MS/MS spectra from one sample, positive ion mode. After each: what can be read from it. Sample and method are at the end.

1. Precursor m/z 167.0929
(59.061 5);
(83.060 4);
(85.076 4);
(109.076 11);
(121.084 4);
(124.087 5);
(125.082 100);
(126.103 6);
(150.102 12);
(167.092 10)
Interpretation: C7H11N4O+; most likely C7H10N4O as [M+H]+. No structure assigned. Likely class: Organonitrogen compounds. Retention 9.2 min.
Chance of each structure for C7H10N4O [M+H]+: CC(=O)Nc1nc(C)nc(C)n1 (in silico), p=0.06; CC(=O)Nc1nnc(C)c(C)n1 (in silico), p=0.05; N-[6-(methylamino)pyrimidin-4-yl]acetamide, CNc1cc(NC(C)=O)ncn1, p=0.04; none of these, p=0.85
Assigned peaks: 59.061: C2H7N2+ (C5H4N2O lost); 83.060: C4H7N2+ (C3H4N2O lost); 85.076: C4H9N2+ (C3H2N2O lost); 109.076: C6H9N2+ (CH2N2O lost); 124.087: C6H10N3+ (HNCO lost); 125.082: C5H9N4+ (C2H2O lost); 167.092: C7H11N4O+ (precursor)

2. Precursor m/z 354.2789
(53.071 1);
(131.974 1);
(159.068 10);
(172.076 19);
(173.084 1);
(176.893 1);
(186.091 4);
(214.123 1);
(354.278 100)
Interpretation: C24H36NO+; most likely C24H35NO as [M+H]+. No structure assigned. Likely class: Quinolines and derivatives. Retention 8.0 min.
Chance of each structure for C24H35NO [M+H]+: CCCCCCCCC=CCCCCCc1cc(=O)c2ccccc2[nH]1 (in silico), p=0.12; none of these, p=0.88
Assigned peaks: 159.068: C10H9NO+•; 172.076: C11H10NO+ (C13H26 lost); 186.091: C12H12NO+ (C12H24 lost); 214.123: C14H16NO+ (C10H20 lost); 354.278: C24H36NO+ (precursor)

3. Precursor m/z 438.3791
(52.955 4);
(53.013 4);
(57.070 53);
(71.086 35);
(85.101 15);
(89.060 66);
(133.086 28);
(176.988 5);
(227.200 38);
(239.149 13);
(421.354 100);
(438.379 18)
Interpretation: C23H52NO6+; most likely C23H48O6 as [M+NH4]+. No structure assigned. Likely class: Organooxygen compounds. Retention 8.4 min.
Chance of each structure for C23H48O6 [M+NH4]+: 2-[2-[2-[2-(2-tridecoxyethoxy)ethoxy]ethoxy]ethoxy]ethanol, CCCCCCCCCCCCCOCCOCCOCCOCCOCCO, p=0.30; none of these, p=0.70
Assigned peaks: 57.070: C4H9+; 71.086: C5H11+; 85.101: C6H13+; 227.200: C14H27O2+; 239.149: C10H23O6+ (C13H29N lost); 421.354: C23H49O6+ (NH3 lost); 438.379: C23H52NO6+ (precursor)

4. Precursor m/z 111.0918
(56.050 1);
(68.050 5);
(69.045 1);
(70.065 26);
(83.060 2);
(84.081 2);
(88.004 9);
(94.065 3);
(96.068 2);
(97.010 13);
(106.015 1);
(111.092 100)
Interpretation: Composition C6H11N2+; not identified further. Retention 9.1 min.
Assigned peaks: 56.050: C3H6N+ (C3H5N lost); 68.050: C4H6N+ (C2H5N lost); 69.045: C3H5N2+ (C3H6 lost); 70.065: C4H8N+ (C2H3N lost); 83.060: C4H7N2+ (C2H4 lost); 84.081: C5H10N+ (HCN lost); 94.065: C6H8N+ (NH3 lost); 111.092: C6H11N2+ (precursor)

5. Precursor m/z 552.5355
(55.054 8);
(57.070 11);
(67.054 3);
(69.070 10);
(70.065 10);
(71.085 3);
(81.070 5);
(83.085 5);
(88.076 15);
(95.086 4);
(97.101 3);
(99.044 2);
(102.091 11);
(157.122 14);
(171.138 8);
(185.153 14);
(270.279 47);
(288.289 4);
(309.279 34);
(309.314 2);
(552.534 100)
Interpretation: Tentative composition C35H70NO3+. Retention 8.6 min.
Assigned peaks: 55.054: C4H7+; 57.070: C4H9+; 67.054: C5H7+; 69.070: C5H9+; 70.065: C4H8N+; 71.085: C5H11+; 81.070: C6H9+; 83.085: C6H11+; 88.076: C4H10NO+; 95.086: C7H11+; 97.101: C7H13+; 99.044: C5H7O2+; 102.091: C5H12NO+; 157.122: C9H17O2+; 171.138: C10H19O2+; 185.153: C11H21O2+; 270.279: C17H36NO+; 288.289: C17H38NO2+; 309.279: C20H37O2+; 552.534: C35H70NO3+ (precursor)

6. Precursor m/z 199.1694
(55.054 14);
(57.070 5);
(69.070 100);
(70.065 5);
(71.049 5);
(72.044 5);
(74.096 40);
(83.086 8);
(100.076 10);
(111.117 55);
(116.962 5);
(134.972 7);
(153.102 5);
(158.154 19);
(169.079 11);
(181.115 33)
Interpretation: C12H23O2+; most likely C12H22O2 as [M+H]+. No structure assigned. Retention 8.1 min.
Assigned peaks: 55.054: C4H7+ (C8H16O2 lost); 57.070: C4H9+ (C8H14O2 lost); 69.070: C5H9+ (C7H14O2 lost); 71.049: C4H7O+ (C8H16O lost); 83.086: C6H11+ (C6H12O2 lost); 111.117: C8H15+ (C4H8O2 lost)

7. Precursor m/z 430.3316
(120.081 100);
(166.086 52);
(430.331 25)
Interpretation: C27H44NO3+; most likely C27H43NO3 as [M+H]+. No structure assigned. Likely class: Carboxylic acids and derivatives. Retention 9.0 min.
Assigned peaks: 120.081: C8H10N+; 166.086: C9H12NO2+; 430.331: C27H44NO3+ (precursor)

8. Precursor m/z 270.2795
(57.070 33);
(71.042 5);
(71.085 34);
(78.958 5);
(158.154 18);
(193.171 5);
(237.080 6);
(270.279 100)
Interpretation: Composition C17H36NO+; not identified further. Possibly formed in the source. Retention 8.7 min.
Assigned peaks: 57.070: C4H9+; 71.085: C5H11+ (C12H25NO lost); 158.154: C9H20NO+ (C8H16 lost); 270.279: C17H36NO+ (precursor)

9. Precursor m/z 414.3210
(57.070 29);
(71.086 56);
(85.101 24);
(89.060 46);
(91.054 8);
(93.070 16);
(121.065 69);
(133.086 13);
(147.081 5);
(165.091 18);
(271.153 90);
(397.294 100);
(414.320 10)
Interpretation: Composition C23H44NO5+; not identified further. Retention 8.1 min.
Assigned peaks: 57.070: C4H9+; 71.086: C5H11+; 85.101: C6H13+; 91.054: C7H7+; 93.070: C7H9+; 121.065: C8H9O+; 147.081: C10H11O+; 165.091: C10H13O2+; 271.153: C14H23O5+ (C9H21N lost); 397.294: C23H41O5+ (NH3 lost); 414.320: C23H44NO5+ (precursor)

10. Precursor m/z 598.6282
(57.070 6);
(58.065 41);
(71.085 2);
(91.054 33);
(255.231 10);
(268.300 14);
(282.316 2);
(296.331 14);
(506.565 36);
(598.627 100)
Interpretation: C42H80N+; most likely C42H80N as [M]+. No structure assigned. Likely class: Benzene and substituted derivatives. Retention 9.0 min.
Chance of each structure for C42H80N [M]+: CCCCCCCCCCCCCCCCCC[N+](C)(CCCCCCCCCCCCCCCC)Cc1ccccc1 (in silico), p=0.19; benzyl-di(heptadecyl)-methylazanium, CCCCCCCCCCCCCCCCC[N+](C)(CCCCCCCCCCCCCCCCC)Cc1ccccc1, p=0.07; none of these, p=0.74
Assigned peaks: 57.070: C4H9+; 58.065: C3H8N+; 71.085: C5H11+; 91.054: C7H7+; 268.300: C18H38N+; 282.316: C19H40N+; 296.331: C20H42N+; 506.565: C35H72N+ (C7H8 lost); 598.627: C42H80N+ (precursor)

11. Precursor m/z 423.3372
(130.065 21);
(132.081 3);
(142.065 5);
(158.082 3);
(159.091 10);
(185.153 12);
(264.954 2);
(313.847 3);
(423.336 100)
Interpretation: Composition C28H43N2O+; not identified further. Retention 8.5 min.
Assigned peaks: 130.065: C9H8N+; 132.081: C9H10N+; 142.065: C10H8N+; 159.091: C10H11N2+; 423.336: C28H43N2O+ (precursor)

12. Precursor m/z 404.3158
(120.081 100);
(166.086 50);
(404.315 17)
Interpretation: Neutral formula C25H41NO3 ([M+H]+); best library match Phe-C16:0, SMILES CCCCCCCCCCCCCCCC(=O)NC(Cc1ccccc1)C(=O)O. Ambiguous: FA 16:0 amide of phenylalanine fits too. Retention 8.9 min.
Assigned peaks: 120.081: C8H10N+; 166.086: C9H12NO2+; 404.315: C25H42NO3+ (precursor)

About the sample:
Source: Pseudomonas aeruginosa
Acquired on: Q Exactive
Preparation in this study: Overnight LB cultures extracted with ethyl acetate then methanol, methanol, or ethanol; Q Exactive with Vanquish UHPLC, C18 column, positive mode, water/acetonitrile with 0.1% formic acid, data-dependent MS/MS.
Medium: Lysogeny Broth (LB)
Extract: methanol
Health: cystic fibrosis clinical isolate
Strain: isolate VVP10
Material: culture
Title: P aeruginosa specialized metabolome
Tags: cystic fibrosis, pseudomonas
